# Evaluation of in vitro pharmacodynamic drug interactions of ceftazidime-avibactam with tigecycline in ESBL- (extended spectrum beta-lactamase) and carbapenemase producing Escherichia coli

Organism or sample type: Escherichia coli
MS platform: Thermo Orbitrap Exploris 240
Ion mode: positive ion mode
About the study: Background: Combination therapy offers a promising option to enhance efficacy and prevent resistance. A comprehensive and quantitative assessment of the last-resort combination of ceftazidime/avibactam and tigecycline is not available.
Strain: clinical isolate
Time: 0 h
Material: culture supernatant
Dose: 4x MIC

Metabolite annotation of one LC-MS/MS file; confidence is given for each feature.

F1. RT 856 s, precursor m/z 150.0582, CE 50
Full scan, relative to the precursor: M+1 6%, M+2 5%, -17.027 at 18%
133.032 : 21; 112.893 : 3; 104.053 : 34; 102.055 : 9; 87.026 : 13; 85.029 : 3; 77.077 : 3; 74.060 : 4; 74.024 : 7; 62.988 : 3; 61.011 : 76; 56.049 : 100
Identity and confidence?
Level 2: Methionine | C5H11NO2S | [M+H]+ | C(N)(CCSC)C(=O)O No standard was run, so an isomer is possible.
Peaks: 56.049: C3H6N+ (C2H6O2S lost) | 61.011: C2H5S+ (C3H7NO2 lost) | 74.024: C2H4NO2+ (C3H8S lost) | 74.060: C3H8NO+ (C2H4OS lost) | 85.029: C4H5O2+ (CH7NS lost) | 87.026: C4H7S+ (CH5NO2 lost) | 102.055: C4H8NO2+ (CH4S lost) | 104.053: C4H10NS+ (CH2O2 lost) | 133.032: C5H9O2S+ (NH3 lost)

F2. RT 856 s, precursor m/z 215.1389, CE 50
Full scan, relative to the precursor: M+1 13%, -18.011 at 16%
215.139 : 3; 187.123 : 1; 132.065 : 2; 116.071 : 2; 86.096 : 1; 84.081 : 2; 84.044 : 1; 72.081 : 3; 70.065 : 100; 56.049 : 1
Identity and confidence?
Tentative: H-Pro-Val-OH (C10H18N2O3, [M+H]+), CC(C)C(NC(=O)C1CCCN1)C(=O)O, or a close isomer. Belongs to Carboxylic acids and derivatives.
Peaks: 70.065: C4H8N+ | 72.081: C4H10N+ | 84.044: C4H6NO+ | 84.081: C5H10N+ | 86.096: C5H12N+ | 116.071: C5H10NO2+ (C5H9NO lost) | 215.139: precursor

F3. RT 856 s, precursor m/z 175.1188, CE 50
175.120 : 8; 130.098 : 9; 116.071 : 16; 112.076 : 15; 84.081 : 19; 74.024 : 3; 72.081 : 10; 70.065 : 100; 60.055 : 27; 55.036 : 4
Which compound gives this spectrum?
[M+H]+ of Arginine (C6H14N4O2); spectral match. N=C(N)NCCCC(N)C(=O)O.
Peaks: 70.065: C4H8N+ | 72.081: C4H10N+ | 116.071: C5H10NO2+ (CH5N3 lost) | 130.098: C5H12N3O+ (CH3NO lost) | 175.120: precursor

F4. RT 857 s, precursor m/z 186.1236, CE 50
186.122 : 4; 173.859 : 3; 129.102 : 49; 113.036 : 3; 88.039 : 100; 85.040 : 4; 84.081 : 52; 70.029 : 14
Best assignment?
Ion formula C8H16N3O2+; adduct and structure open.
Peaks: 70.029: C3H4NO+ | 84.081: C5H10N+ | 88.039: C3H6NO2+ (C5H10N2 lost) | 129.102: C6H13N2O+ (C2H3NO lost) | 186.122: precursor

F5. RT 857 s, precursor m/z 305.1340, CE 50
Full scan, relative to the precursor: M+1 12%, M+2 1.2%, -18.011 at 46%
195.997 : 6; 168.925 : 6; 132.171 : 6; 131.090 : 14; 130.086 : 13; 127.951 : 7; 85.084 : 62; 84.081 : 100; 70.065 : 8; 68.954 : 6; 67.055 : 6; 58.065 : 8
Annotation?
Ion formula C12H21N2O7+; adduct and structure open. This ion alone may not settle the call.
Peaks: 58.065: C3H8N+ | 67.055: C5H7+ | 70.065: C4H8N+ | 84.081: C5H10N+ | 130.086: C6H12NO2+

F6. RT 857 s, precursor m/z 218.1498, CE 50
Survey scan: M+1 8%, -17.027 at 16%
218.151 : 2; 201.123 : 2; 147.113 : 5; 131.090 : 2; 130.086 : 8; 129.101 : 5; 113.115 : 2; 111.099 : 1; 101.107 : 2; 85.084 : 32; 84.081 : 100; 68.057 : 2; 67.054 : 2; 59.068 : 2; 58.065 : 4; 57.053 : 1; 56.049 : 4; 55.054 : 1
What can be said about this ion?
Ion formula C9H20N3O3+; adduct and structure open. Likely class: Carboxylic acids and derivatives.
Peaks: 84.081: C5H10N+ | 129.101: C6H13N2O+ (C3H7NO2 lost) | 130.086: C6H12NO2+ (C3H8N2O lost) | 147.113: C6H15N2O2+ (C3H5NO lost) | 218.151: precursor

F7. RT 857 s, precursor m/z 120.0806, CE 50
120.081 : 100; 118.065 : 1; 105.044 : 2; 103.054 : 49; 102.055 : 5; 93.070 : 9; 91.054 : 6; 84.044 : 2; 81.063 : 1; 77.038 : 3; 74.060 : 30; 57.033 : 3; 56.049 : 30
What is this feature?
Ion formula C8H10N+; adduct and structure open. Possibly formed in the source.
Peaks: 56.049: C3H6N+ (C5H4 lost) | 77.038: C6H5+ (C2H5N lost) | 91.054: C7H7+ (CH3N lost) | 93.070: C7H9+ (HCN lost) | 103.054: C8H7+ (NH3 lost) | 120.081: precursor

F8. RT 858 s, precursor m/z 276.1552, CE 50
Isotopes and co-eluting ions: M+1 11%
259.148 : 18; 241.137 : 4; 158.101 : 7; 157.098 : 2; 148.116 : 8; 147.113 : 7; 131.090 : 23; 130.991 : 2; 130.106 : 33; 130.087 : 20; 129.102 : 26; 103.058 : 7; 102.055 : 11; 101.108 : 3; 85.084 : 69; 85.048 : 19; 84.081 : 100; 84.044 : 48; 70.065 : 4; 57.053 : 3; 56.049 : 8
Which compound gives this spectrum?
Likely formula C11H21N3O5 ([M+H]+, ion C11H22N3O5+). Likely class: Carboxylic acids and derivatives.
Possible structures for C11H21N3O5 [M+H]+ (probability): 0.23 H-Glu-Lys-OH, NCCCCC(NC(=O)C(N)CCC(=O)O)C(=O)O | 0.20 gamma-Glutamyllysine, NCCCCC(NC(=O)CCC(N)C(=O)O)C(=O)O | 0.06 lysylglutamic acid, NCCCCC(N)C(=O)NC(CCC(=O)O)C(=O)O | 0.51 something else
Peaks: 56.049: C3H6N+ | 84.044: C4H6NO+ | 84.081: C5H10N+ | 102.055: C4H8NO2+ | 129.102: C6H13N2O+ | 130.087: C6H12NO2+ | 147.113: C6H15N2O2+

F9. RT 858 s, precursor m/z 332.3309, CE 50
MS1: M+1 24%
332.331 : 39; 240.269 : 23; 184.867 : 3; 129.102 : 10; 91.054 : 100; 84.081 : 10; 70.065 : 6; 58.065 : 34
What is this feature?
Ion formula C23H42N+; adduct and structure open. Likely class: Benzene and substituted derivatives.
Peaks: 58.065: C3H8N+ | 70.065: C4H8N+ | 84.081: C5H10N+ | 91.054: C7H7+ | 240.269: C16H34N+ (C7H8 lost) | 332.331: precursor

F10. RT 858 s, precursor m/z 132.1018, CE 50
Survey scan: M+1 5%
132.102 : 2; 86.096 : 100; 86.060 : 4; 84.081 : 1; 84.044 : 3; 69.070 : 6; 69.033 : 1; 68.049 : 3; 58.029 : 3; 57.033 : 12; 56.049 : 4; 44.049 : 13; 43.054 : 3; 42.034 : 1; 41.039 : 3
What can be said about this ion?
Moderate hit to Leucine, CC(C)CC(N)C(=O)O; C6H13NO2 as [M+H]+. The formula is firmer than the structure. Could also be Norleucine (CCCCC(N)C(=O)O).
Peaks: 41.039: C3H5+ (C3H9NO2 lost) | 43.054: C3H7+ (C3H7NO2 lost) | 44.049: C2H6N+ (C4H8O2 lost) | 69.070: C5H9+ (CH5NO2 lost) | 86.096: C5H12N+ (CH2O2 lost) | 132.102: precursor

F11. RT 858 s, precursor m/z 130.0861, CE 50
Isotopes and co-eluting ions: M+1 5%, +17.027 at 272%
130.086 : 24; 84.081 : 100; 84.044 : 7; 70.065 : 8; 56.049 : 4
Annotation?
Ion formula C6H12NO2+; adduct and structure open. Likely class: Carboxylic acids and derivatives. Possibly formed in the source.
Peaks: 70.065: C4H8N+ (C2H4O2 lost) | 84.044: C4H6NO+ (C2H6O lost) | 84.081: C5H10N+ (CH2O2 lost) | 130.086: precursor

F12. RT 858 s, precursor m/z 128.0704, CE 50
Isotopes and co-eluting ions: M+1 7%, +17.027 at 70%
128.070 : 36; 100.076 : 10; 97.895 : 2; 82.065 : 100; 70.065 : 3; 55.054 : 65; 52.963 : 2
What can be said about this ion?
Ion formula C6H10NO2+; adduct and structure open.
Peaks: 55.054: C4H7+ (C2H3NO2 lost) | 82.065: C5H8N+ (CH2O2 lost) | 100.076: C5H10NO+ (CO lost) | 128.070: precursor

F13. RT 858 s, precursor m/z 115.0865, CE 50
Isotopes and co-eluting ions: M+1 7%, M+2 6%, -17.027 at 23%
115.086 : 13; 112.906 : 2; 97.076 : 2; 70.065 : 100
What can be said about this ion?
Ion formula C5H11N2O+; adduct and structure open. Likely class: Carboxylic acids and derivatives. Possibly formed in the source.
Peaks: 70.065: C4H8N+ (CH3NO lost) | 115.086: precursor

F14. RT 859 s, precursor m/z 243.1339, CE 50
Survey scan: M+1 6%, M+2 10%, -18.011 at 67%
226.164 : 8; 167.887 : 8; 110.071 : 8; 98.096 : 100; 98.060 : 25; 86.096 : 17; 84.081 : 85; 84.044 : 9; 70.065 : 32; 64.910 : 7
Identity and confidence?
Ion formula C11H19N2O4+; adduct and structure open.
Peaks: 70.065: C4H8N+ | 84.044: C4H6NO+ | 84.081: C5H10N+ | 86.096: C5H12N+ | 98.060: C5H8NO+ | 98.096: C6H12N+

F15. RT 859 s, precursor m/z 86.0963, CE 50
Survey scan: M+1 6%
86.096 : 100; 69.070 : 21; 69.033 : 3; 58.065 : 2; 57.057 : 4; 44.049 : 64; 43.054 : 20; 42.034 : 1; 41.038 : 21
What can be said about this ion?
Ion formula C5H12N+; adduct and structure open.
Peaks: 41.038: C3H5+ (C2H7N lost) | 43.054: C3H7+ (C2H5N lost) | 44.049: C2H6N+ (C3H6 lost) | 69.070: C5H9+ (NH3 lost) | 86.096: precursor

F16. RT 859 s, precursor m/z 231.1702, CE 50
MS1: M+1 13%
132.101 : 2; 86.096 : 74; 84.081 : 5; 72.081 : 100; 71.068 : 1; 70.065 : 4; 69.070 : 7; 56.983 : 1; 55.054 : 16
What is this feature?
ValylIsoleucine, C11H22N2O3, [M+H]+, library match (level 2). SMILES O=C(O)C(NC(=O)C(N)C(C)C)C(C)CC Isomers are not excluded.
Peaks: 55.054: C4H7+ | 70.065: C4H8N+ | 72.081: C4H10N+ | 84.081: C5H10N+ | 86.096: C5H12N+ | 132.101: C6H14NO2+ (C5H9NO lost)

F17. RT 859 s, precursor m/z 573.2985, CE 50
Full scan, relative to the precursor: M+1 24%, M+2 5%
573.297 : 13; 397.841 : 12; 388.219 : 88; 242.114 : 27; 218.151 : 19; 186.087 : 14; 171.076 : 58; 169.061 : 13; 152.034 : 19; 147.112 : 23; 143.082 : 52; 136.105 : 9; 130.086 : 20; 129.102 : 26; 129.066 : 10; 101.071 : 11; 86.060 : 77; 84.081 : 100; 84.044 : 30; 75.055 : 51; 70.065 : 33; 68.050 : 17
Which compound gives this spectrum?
Likely formula C23H40N8O9 ([M+H]+, ion C23H41N8O9+). Likely class: Carboxylic acids and derivatives.
Possible structures for C23H40N8O9 [M+H]+ (probability): 0.19 CC(NC(=O)CNC(=O)C1CC(O)CN1C(=O)C(CCC(N)=O)NC(=O)CN)C(=O)NC(CCCCN)C(=O)O (in silico) | 0.81 something else
Peaks: 68.050: C4H6N+ | 70.065: C4H8N+ | 75.055: C2H7N2O+ | 84.044: C4H6NO+ | 84.081: C5H10N+ | 86.060: C4H8NO+ | 101.071: C4H9N2O+ | 129.066: C5H9N2O2+ | 129.102: C6H13N2O+ | 130.086: C6H12NO2+ | 143.082: C6H11N2O2+ | 152.034: C7H6NO3+ | 169.061: C7H9N2O3+ | 171.076: C7H11N2O3+ | 186.087: C7H12N3O3+ | 242.114: C10H16N3O4+ | 388.219: C16H30N5O6+ | 573.297: precursor

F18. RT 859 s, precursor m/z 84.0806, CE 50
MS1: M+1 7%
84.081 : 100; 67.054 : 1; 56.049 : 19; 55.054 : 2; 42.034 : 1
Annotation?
Ion formula C5H10N+; adduct and structure open. Possibly formed in the source.
Peaks: 42.034: C2H4N+ (C3H6 lost) | 55.054: C4H7+ (CH3N lost) | 56.049: C3H6N+ (C2H4 lost) | 67.054: C5H7+ (NH3 lost) | 84.081: precursor
